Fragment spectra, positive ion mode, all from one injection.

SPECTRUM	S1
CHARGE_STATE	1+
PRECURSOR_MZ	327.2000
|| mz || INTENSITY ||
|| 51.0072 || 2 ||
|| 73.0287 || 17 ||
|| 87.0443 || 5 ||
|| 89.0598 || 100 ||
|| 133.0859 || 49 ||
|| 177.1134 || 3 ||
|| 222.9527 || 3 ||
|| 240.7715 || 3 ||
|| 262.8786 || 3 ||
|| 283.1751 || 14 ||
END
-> [M+H]+ of C14H30O8: heptaethylene glycol, OCCOCCOCCOCCOCCOCCOCCO, or an isomer much like it. Likely class: Organooxygen compounds. Elutes at 8.7 min.
Peak formulas, by exact mass: m/z 73.0287 C3H5O2+ | m/z 87.0443 C4H7O2+ | m/z 89.0598 C4H9O2+ | m/z 133.0859 C6H13O3+ | m/z 283.1751 C12H27O7+ (loss of C2H4O)
Structure candidates for C14H30O8 [M+H]+, most likely first: heptaethylene glycol, OCCOCCOCCOCCOCCOCCOCCO (0.50) | none of these (0.50)

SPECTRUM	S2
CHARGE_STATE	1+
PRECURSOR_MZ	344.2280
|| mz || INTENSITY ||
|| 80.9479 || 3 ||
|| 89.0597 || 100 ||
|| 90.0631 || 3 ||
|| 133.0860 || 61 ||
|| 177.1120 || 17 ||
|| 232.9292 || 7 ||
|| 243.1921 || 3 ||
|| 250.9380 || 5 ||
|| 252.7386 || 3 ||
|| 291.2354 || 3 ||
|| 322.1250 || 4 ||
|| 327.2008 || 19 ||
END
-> Best structure, with high confidence: heptaethylene glycol, OCCOCCOCCOCCOCCOCCOCCO (C14H30O8, [M+NH4]+). Likely class: Organooxygen compounds. Elutes at 9.2 min.
Peak formulas, by exact mass: m/z 89.0597 C4H9O2+ (piece *CCOCCO) | m/z 133.0860 C6H13O3+ (piece *CCOCCOCCO) | m/z 177.1120 C8H17O4+ (piece *CCOCCOCCOCCO) | m/z 327.2008 C14H31O8+ (loss of NH3)
Structure candidates for C14H30O8 [M+NH4]+, most likely first: heptaethylene glycol, OCCOCCOCCOCCOCCOCCOCCO (0.94) | none of these (0.06)

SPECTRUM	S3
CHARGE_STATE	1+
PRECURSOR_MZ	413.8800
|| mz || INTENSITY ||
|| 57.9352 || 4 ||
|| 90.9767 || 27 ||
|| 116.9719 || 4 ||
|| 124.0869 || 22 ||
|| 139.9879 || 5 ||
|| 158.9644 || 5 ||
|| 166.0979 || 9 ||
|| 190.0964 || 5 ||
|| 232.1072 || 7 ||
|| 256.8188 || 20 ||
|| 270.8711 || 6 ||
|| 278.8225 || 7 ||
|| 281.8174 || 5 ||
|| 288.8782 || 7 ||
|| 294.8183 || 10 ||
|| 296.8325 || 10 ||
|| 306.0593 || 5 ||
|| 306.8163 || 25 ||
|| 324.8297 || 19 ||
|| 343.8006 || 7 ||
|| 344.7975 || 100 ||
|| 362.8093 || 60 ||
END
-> No annotation. Elutes at 8.2 min.

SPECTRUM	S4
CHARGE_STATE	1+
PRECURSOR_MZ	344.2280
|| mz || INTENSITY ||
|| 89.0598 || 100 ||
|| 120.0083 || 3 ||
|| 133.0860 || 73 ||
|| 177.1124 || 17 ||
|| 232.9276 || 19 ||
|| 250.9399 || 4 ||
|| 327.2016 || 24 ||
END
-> Best structure, with high confidence: heptaethylene glycol, OCCOCCOCCOCCOCCOCCOCCO (C14H30O8, [M+NH4]+). Likely class: Organooxygen compounds. Elutes at 8.7 min.
Peak formulas, by exact mass: m/z 89.0598 C4H9O2+ (piece *CCOCCO) | m/z 133.0860 C6H13O3+ (piece *CCOCCOCCO) | m/z 177.1124 C8H17O4+ (piece *CCOCCOCCOCCO) | m/z 327.2016 C14H31O8+ (loss of NH3)
Structure candidates for C14H30O8 [M+NH4]+, most likely first: heptaethylene glycol, OCCOCCOCCOCCOCCOCCOCCO (0.95) | none of these (0.05)

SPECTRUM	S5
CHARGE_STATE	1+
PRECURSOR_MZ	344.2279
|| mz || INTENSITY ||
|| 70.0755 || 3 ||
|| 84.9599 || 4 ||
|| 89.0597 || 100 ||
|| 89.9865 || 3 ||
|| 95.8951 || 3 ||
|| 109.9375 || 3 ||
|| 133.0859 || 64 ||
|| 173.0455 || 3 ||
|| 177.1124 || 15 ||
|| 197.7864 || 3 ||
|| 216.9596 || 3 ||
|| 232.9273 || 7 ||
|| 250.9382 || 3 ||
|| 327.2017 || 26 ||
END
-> Best structure, with high confidence: heptaethylene glycol, OCCOCCOCCOCCOCCOCCOCCO (C14H30O8, [M+NH4]+). Likely class: Organooxygen compounds. Elutes at 9.0 min.
Peak formulas, by exact mass: m/z 89.0597 C4H9O2+ (piece *CCOCCO) | m/z 133.0859 C6H13O3+ (piece *CCOCCOCCO) | m/z 177.1124 C8H17O4+ (piece *CCOCCOCCOCCO) | m/z 327.2017 C14H31O8+ (loss of NH3)
Structure candidates for C14H30O8 [M+NH4]+, most likely first: heptaethylene glycol, OCCOCCOCCOCCOCCOCCOCCO (0.94) | none of these (0.06)

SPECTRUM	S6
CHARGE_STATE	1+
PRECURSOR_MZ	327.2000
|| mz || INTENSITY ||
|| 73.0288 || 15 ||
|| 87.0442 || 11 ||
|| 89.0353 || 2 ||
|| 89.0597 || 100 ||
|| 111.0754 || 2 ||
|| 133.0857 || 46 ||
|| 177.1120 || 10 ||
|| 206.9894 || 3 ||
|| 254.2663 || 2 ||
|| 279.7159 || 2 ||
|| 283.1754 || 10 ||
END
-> [M+H]+ of C14H30O8: heptaethylene glycol, OCCOCCOCCOCCOCCOCCOCCO, or an isomer much like it. Likely class: Organooxygen compounds. Elutes at 9.4 min.
Peak formulas, by exact mass: m/z 73.0288 C3H5O2+ | m/z 87.0442 C4H7O2+ | m/z 89.0597 C4H9O2+ | m/z 133.0857 C6H13O3+ | m/z 177.1120 C8H17O4+ | m/z 283.1754 C12H27O7+ (loss of C2H4O)
Structure candidates for C14H30O8 [M+H]+, most likely first: heptaethylene glycol, OCCOCCOCCOCCOCCOCCOCCO (0.50) | none of these (0.50)

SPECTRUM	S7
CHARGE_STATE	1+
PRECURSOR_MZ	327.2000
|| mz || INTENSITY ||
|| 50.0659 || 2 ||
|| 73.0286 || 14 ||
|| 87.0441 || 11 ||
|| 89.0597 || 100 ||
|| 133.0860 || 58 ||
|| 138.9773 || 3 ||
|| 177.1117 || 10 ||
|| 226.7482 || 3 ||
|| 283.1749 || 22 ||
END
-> [M+H]+ of C14H30O8: heptaethylene glycol, OCCOCCOCCOCCOCCOCCOCCO, or an isomer much like it. Likely class: Organooxygen compounds. Elutes at 8.9 min.
Peak formulas, by exact mass: m/z 73.0286 C3H5O2+ | m/z 87.0441 C4H7O2+ | m/z 89.0597 C4H9O2+ | m/z 133.0860 C6H13O3+ | m/z 177.1117 C8H17O4+ | m/z 283.1749 C12H27O7+ (loss of C2H4O)
Structure candidates for C14H30O8 [M+H]+, most likely first: heptaethylene glycol, OCCOCCOCCOCCOCCOCCOCCO (0.50) | none of these (0.50)

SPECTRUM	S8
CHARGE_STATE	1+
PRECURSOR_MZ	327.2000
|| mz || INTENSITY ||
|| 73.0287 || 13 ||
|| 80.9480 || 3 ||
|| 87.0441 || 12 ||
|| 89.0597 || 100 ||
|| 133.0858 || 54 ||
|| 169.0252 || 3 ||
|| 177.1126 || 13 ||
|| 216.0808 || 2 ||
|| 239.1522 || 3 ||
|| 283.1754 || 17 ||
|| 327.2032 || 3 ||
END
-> [M+H]+ of C14H30O8: heptaethylene glycol, OCCOCCOCCOCCOCCOCCOCCO, or an isomer much like it. Likely class: Organooxygen compounds. Elutes at 9.2 min.
Peak formulas, by exact mass: m/z 73.0287 C3H5O2+ | m/z 87.0441 C4H7O2+ | m/z 89.0597 C4H9O2+ | m/z 133.0858 C6H13O3+ | m/z 177.1126 C8H17O4+ | m/z 283.1754 C12H27O7+ (loss of C2H4O) | m/z 327.2032 precursor
Structure candidates for C14H30O8 [M+H]+, most likely first: heptaethylene glycol, OCCOCCOCCOCCOCCOCCOCCO (0.50) | none of these (0.50)

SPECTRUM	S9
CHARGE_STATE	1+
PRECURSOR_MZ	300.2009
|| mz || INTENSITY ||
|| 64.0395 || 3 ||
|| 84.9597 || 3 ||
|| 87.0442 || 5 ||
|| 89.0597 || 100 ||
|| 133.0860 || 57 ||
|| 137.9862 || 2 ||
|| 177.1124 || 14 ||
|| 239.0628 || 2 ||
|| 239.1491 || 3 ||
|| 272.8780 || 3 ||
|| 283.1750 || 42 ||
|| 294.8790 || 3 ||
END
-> Best structure, with high confidence: Hexaethylene glycol, OCCOCCOCCOCCOCCOCCO (C12H26O7, [M+NH4]+). Likely class: Organooxygen compounds. Elutes at 8.8 min.
Peak formulas, by exact mass: m/z 87.0442 C4H7O2+ | m/z 89.0597 C4H9O2+ (piece *CCOCCO) | m/z 133.0860 C6H13O3+ (piece *CCOCCOCCO) | m/z 283.1750 C12H27O7+ (loss of NH3)
Structure candidates for C12H26O7 [M+NH4]+, most likely first: Hexaethylene glycol, OCCOCCOCCOCCOCCOCCO (0.94) | none of these (0.06)

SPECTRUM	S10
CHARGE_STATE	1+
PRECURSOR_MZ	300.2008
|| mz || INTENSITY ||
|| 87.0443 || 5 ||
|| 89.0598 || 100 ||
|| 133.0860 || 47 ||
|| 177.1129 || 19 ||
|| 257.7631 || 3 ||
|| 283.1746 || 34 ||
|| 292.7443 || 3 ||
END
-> Best structure, with high confidence: Hexaethylene glycol, OCCOCCOCCOCCOCCOCCO (C12H26O7, [M+NH4]+). Likely class: Organooxygen compounds. Elutes at 9.4 min.
Peak formulas, by exact mass: m/z 87.0443 C4H7O2+ | m/z 89.0598 C4H9O2+ (piece *CCOCCO) | m/z 133.0860 C6H13O3+ (piece *CCOCCOCCO) | m/z 283.1746 C12H27O7+ (loss of NH3)
Structure candidates for C12H26O7 [M+NH4]+, most likely first: Hexaethylene glycol, OCCOCCOCCOCCOCCOCCO (0.94) | none of these (0.06)

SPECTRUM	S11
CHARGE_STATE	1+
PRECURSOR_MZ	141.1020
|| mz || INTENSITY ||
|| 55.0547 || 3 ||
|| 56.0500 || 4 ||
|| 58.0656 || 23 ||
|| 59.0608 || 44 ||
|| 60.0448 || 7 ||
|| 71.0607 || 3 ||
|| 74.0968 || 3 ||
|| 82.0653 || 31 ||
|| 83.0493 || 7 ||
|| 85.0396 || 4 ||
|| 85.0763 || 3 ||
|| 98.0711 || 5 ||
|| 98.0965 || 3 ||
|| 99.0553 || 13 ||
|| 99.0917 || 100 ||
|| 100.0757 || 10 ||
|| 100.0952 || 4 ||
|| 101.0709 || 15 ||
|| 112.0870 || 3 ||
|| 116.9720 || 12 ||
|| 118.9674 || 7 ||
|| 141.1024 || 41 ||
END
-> Ion formula C7H13N2O+; adduct and structure open. Elutes at 8.1 min.
Peak formulas, by exact mass: m/z 58.0656 C3H8N+ (loss of C4H5NO) | m/z 59.0608 C2H7N2+ (loss of C5H6O) | m/z 60.0448 C2H6NO+ (loss of C5H7N) | m/z 82.0653 C5H8N+ (loss of C2H5NO) | m/z 83.0493 C5H7O+ (loss of C2H6N2) | m/z 85.0396 C3H5N2O+ (loss of C4H8) | m/z 99.0553 C4H7N2O+ (loss of C3H6) | m/z 99.0917 C5H11N2+ (loss of C2H2O) | m/z 100.0757 C5H10NO+ (loss of C2H3N) | m/z 101.0709 C4H9N2O+ (loss of C3H4) | m/z 141.1024 precursor

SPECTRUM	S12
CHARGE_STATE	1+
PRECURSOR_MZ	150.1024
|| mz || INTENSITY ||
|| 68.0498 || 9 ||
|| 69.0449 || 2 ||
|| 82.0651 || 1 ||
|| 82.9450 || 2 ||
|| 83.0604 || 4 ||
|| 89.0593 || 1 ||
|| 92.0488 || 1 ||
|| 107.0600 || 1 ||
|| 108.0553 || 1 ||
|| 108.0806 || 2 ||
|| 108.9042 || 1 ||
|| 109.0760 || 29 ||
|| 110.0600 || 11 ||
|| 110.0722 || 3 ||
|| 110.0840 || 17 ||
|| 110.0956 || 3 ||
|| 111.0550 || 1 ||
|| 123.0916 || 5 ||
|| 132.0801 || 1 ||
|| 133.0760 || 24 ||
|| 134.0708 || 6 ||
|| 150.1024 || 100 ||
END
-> Ion formula C8H12N3+; adduct and structure open. Elutes at 8.1 min.
Peak formulas, by exact mass: m/z 68.0498 C4H6N+ (loss of C4H6N2) | m/z 69.0449 C3H5N2+ (loss of C5H7N) | m/z 82.0651 C5H8N+ (loss of C3H4N2) | m/z 83.0604 C4H7N2+ (loss of C4H5N) | m/z 108.0806 C7H10N+ (loss of CH2N2) | m/z 109.0760 C6H9N2+ (loss of C2H3N) | m/z 110.0722 C5H8N3+ (loss of C3H4) | m/z 110.0956 C7H12N+ (loss of CN2) | m/z 123.0916 C7H11N2+ (loss of HCN) | m/z 133.0760 C8H9N2+ (loss of NH3) | m/z 134.0708 C7H8N3+ (loss of CH4) | m/z 150.1024 precursor

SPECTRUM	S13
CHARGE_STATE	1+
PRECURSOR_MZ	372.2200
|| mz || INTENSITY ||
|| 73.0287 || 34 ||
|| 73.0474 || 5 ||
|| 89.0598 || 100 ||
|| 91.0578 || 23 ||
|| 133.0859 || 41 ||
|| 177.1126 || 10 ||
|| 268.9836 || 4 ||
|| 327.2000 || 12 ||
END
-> Ion C15H34NO9+, likely [M+NH4]+ of C15H30O9; structure open. Likely class: Carboxylic acids and derivatives. Elutes at 9.2 min.
Peak formulas, by exact mass: m/z 73.0287 C3H5O2+ | m/z 89.0598 C4H9O2+ | m/z 133.0859 C6H13O3+ | m/z 177.1126 C8H17O4+ | m/z 327.2000 C14H31O8+ (loss of CH3NO)
Structure candidates for C15H30O9 [M+NH4]+, most likely first: O=COCCOCCOCCOCCOCCOCCOCCO (in silico) (0.22) | O=C(O)CCOCCOCCOCCOCCOCCOCCO (0.05) | none of these (0.73)

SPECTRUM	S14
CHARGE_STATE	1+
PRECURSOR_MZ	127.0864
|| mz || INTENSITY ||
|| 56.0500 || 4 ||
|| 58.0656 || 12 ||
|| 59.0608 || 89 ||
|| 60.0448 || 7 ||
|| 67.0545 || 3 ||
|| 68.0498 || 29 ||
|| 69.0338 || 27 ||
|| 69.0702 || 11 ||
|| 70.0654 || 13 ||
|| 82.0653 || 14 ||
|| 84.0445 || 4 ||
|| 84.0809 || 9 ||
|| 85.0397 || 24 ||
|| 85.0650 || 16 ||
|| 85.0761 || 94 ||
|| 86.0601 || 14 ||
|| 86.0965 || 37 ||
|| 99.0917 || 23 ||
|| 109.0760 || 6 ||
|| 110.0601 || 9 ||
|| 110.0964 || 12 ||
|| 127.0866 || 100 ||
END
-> Ion C6H11N2O+, likely [M+H]+ of C6H10N2O; structure open. Elutes at 8.2 min.
Peak formulas, by exact mass: m/z 56.0500 C3H6N+ (loss of C3H5NO) | m/z 58.0656 C3H8N+ (loss of C3H3NO) | m/z 59.0608 C2H7N2+ (loss of C4H4O) | m/z 60.0448 C2H6NO+ (loss of C4H5N) | m/z 68.0498 C4H6N+ (loss of C2H5NO) | m/z 69.0338 C4H5O+ (loss of C2H6N2) | m/z 69.0702 C5H9+ (loss of CH2N2O) | m/z 70.0654 C4H8N+ (loss of C2H3NO) | m/z 82.0653 C5H8N+ (loss of CH3NO) | m/z 84.0445 C4H6NO+ (loss of C2H5N) | m/z 84.0809 C5H10N+ (loss of HNCO) | m/z 85.0397 C3H5N2O+ (loss of C3H6) | m/z 85.0650 C5H9O+ (loss of CH2N2) | m/z 85.0761 C4H9N2+ (loss of C2H2O) | m/z 86.0601 C4H8NO+ (loss of C2H3N) | m/z 99.0917 C5H11N2+ (loss of CO) | m/z 109.0760 C6H9N2+ (loss of H2O) | m/z 110.0601 C6H8NO+ (loss of NH3) | m/z 127.0866 precursor
Structure candidates for C6H10N2O [M+H]+, most likely first: 2,4-dimethyl-4,5-dihydro-1H-pyrimidin-6-one, CC1=NC(C)CC(=O)N1 (0.23) | 2-methyl-1,4,5,6-tetrahydro-1,3-diazepin-7-one, CC1=NCCCC(=O)N1 (0.06) | none of these (0.71)

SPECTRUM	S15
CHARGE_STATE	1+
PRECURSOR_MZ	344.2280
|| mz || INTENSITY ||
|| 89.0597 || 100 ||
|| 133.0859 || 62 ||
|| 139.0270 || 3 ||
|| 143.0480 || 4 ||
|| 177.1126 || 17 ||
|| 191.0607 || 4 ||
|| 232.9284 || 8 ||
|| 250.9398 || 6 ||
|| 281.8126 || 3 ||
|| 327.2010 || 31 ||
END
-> Best structure, with high confidence: heptaethylene glycol, OCCOCCOCCOCCOCCOCCOCCO (C14H30O8, [M+NH4]+). Likely class: Organooxygen compounds. Elutes at 9.4 min.
Peak formulas, by exact mass: m/z 89.0597 C4H9O2+ (piece *CCOCCO) | m/z 133.0859 C6H13O3+ (piece *CCOCCOCCO) | m/z 177.1126 C8H17O4+ (piece *CCOCCOCCOCCO) | m/z 327.2010 C14H31O8+ (loss of NH3)
Structure candidates for C14H30O8 [M+NH4]+, most likely first: heptaethylene glycol, OCCOCCOCCOCCOCCOCCOCCO (0.94) | none of these (0.06)

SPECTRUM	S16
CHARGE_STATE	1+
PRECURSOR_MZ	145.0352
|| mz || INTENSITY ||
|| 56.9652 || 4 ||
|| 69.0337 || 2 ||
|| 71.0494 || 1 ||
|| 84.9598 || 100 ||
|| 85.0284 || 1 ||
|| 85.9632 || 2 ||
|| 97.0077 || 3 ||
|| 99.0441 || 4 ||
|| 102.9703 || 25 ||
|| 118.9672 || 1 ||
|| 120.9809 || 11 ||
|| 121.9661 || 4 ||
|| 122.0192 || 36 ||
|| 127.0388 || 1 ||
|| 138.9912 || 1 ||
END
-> Not annotated. Elutes at 9.3 min.

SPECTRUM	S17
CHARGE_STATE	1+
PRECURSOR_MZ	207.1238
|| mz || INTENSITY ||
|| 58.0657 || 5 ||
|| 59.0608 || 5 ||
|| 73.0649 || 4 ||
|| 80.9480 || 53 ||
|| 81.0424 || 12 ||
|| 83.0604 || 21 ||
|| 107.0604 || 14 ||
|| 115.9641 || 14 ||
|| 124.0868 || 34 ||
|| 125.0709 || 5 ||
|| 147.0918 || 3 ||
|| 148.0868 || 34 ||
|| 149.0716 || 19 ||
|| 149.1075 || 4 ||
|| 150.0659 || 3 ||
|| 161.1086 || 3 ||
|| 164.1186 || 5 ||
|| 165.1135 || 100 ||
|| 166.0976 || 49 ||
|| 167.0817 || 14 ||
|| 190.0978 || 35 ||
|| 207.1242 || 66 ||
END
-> Ion formula C10H15N4O+; adduct and structure open. Elutes at 8.1 min.
Peak formulas, by exact mass: m/z 58.0657 C3H8N+ | m/z 59.0608 C2H7N2+ | m/z 73.0649 C4H9O+ | m/z 83.0604 C4H7N2+ | m/z 107.0604 C6H7N2+ | m/z 124.0868 C6H10N3+ (loss of C4H5NO) | m/z 125.0709 C6H9N2O+ (loss of C4H6N2) | m/z 148.0868 C8H10N3+ (loss of C2H5NO) | m/z 149.0716 C8H9N2O+ (loss of C2H6N2) | m/z 149.1075 C9H13N2+ (loss of CH2N2O) | m/z 164.1186 C9H14N3+ (loss of HNCO) | m/z 165.1135 C8H13N4+ (loss of C2H2O) | m/z 166.0976 C8H12N3O+ (loss of C2H3N) | m/z 190.0978 C10H12N3O+ (loss of NH3) | m/z 207.1242 precursor

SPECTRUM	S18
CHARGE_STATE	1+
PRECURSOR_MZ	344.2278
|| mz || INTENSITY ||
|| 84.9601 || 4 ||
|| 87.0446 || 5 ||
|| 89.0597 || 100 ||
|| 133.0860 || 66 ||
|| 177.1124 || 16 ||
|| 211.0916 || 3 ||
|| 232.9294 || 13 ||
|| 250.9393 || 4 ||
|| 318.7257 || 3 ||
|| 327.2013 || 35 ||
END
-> Best structure, with high confidence: heptaethylene glycol, OCCOCCOCCOCCOCCOCCOCCO (C14H30O8, [M+NH4]+). Likely class: Organooxygen compounds. Elutes at 8.8 min.
Peak formulas, by exact mass: m/z 87.0446 C4H7O2+ | m/z 89.0597 C4H9O2+ (piece *CCOCCO) | m/z 133.0860 C6H13O3+ (piece *CCOCCOCCO) | m/z 177.1124 C8H17O4+ (piece *CCOCCOCCOCCO) | m/z 327.2013 C14H31O8+ (loss of NH3)
Structure candidates for C14H30O8 [M+NH4]+, most likely first: heptaethylene glycol, OCCOCCOCCOCCOCCOCCOCCO (0.95) | none of these (0.05)

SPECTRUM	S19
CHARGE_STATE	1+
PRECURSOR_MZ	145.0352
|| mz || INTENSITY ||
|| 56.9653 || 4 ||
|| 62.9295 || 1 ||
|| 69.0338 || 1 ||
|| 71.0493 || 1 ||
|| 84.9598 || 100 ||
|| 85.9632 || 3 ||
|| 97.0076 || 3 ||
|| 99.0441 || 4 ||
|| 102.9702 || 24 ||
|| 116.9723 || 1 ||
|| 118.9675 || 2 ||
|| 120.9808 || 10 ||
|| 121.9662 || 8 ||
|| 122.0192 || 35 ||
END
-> Unknown. Elutes at 8.7 min.

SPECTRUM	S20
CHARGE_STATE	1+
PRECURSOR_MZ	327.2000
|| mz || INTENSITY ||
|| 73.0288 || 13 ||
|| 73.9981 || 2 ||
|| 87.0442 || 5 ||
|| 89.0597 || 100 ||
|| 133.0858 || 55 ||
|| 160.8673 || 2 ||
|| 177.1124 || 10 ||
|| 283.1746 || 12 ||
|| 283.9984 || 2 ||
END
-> [M+H]+ of C14H30O8: heptaethylene glycol, OCCOCCOCCOCCOCCOCCOCCO, or an isomer much like it. Likely class: Organooxygen compounds. Elutes at 9.0 min.
Peak formulas, by exact mass: m/z 73.0288 C3H5O2+ | m/z 87.0442 C4H7O2+ | m/z 89.0597 C4H9O2+ | m/z 133.0858 C6H13O3+ | m/z 177.1124 C8H17O4+ | m/z 283.1746 C12H27O7+ (loss of C2H4O)
Structure candidates for C14H30O8 [M+H]+, most likely first: heptaethylene glycol, OCCOCCOCCOCCOCCOCCOCCO (0.50) | none of these (0.50)

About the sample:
Mass spectrometer: Q Exactive
Study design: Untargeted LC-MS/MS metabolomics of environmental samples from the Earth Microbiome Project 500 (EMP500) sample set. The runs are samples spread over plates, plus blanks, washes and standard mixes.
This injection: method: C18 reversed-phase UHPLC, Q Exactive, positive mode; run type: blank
Data set: EMP 500 Metabolomics
